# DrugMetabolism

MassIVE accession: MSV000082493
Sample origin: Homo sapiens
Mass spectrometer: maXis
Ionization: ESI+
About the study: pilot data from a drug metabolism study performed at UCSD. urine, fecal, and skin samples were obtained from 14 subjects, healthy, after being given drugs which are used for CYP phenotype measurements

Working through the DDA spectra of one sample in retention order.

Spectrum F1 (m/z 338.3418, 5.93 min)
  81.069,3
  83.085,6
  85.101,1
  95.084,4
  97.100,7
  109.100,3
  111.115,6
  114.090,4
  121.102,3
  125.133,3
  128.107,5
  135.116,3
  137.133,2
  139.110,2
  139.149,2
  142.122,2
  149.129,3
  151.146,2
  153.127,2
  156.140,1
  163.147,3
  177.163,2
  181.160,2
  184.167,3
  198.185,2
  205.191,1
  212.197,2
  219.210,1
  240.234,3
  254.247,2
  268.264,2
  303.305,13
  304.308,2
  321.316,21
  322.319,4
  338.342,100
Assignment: Ion C22H44NO+, likely [M+H]+ of C22H43NO; structure open. Likely class: Fatty Acyls. Estimated probability 0.97.
Peaks: 81.069 C6H9+ | 83.085 C6H11+ | 85.101 C6H13+ | 95.084 C7H11+ | 97.100 C7H13+ | 109.100 C8H13+ | 111.115 C8H15+ | 114.090 C6H12NO+ | 121.102 C9H13+ | 125.133 C9H17+ | 128.107 C7H14NO+ | 135.116 C10H15+ | 137.133 C10H17+ | 139.110 C9H15O+ | 139.149 C10H19+ | 142.122 C8H16NO+ | 151.146 C11H19+ | 153.127 C10H17O+ | 163.147 C12H19+ | 177.163 C13H21+ | 181.160 C12H21O+ | 184.167 C11H22NO+ | 198.185 C12H24NO+ | 254.247 C16H32NO+ (C6H12 lost) | 268.264 C17H34NO+ (C5H10 lost) | 303.305 C22H39+ (H2O + NH3 lost) | 321.316 C22H41O+ (NH3 lost) | 338.342 C22H44NO+ precursor

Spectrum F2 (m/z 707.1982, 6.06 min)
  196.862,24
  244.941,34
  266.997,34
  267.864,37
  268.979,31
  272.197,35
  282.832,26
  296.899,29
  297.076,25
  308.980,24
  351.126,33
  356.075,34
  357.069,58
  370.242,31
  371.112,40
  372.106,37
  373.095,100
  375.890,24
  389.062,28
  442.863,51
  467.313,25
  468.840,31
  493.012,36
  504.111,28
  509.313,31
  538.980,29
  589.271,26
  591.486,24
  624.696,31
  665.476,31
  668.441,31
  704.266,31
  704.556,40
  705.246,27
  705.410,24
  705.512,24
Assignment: Not annotated.

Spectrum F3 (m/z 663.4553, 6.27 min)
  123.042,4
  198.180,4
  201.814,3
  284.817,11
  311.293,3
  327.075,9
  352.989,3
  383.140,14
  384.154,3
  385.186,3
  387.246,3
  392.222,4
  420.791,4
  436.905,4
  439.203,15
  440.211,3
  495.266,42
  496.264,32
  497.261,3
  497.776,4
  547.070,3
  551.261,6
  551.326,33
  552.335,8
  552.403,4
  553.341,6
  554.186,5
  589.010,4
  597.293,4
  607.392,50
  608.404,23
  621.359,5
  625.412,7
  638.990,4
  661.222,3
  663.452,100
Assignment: C42H63O4P, [M+H]+: Tris(2,4-di-tert-butylphenyl)phosphate or an isomer (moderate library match). CC(C)(C)c1ccc(OP(=O)(Oc2ccc(C(C)(C)C)cc2C(C)(C)C)Oc2ccc(C(C)(C)C)cc2C(C)(C)C)c(C(C)(C)C)c1. (Organic acids and derivatives / Organic phosphoric acids and derivatives).
Peaks: 327.075 C18H16O4P+ | 383.140 C22H24O4P+ | 439.203 C26H32O4P+ | 495.266 C30H40O4P+ | 551.326 C34H48O4P+ | 553.341 C34H50O4P+ | 607.392 C38H56O4P+ (C4H8 lost) | 663.452 C42H64O4P+ precursor

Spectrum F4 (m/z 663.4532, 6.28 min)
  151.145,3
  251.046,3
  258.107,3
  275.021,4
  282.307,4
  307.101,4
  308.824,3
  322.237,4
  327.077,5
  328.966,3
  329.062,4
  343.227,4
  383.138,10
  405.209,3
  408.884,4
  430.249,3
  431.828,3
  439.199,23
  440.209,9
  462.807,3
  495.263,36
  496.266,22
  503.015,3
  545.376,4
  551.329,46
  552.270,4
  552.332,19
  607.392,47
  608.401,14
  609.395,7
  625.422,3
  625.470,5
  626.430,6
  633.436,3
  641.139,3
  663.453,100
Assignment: [M+H]+ of C42H63O4P. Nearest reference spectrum Tris(2,4-di-tert-butylphenyl)phosphate, CC(C)(C)c1ccc(OP(=O)(Oc2ccc(C(C)(C)C)cc2C(C)(C)C)Oc2ccc(C(C)(C)C)cc2C(C)(C)C)c(C(C)(C)C)c1; the fit is partial, so an isomer is as likely.
Peaks: 383.138 C22H24O4P+ | 495.263 C30H40O4P+ | 551.329 C34H48O4P+ | 607.392 C38H56O4P+ (C4H8 lost) | 663.453 C42H64O4P+ precursor
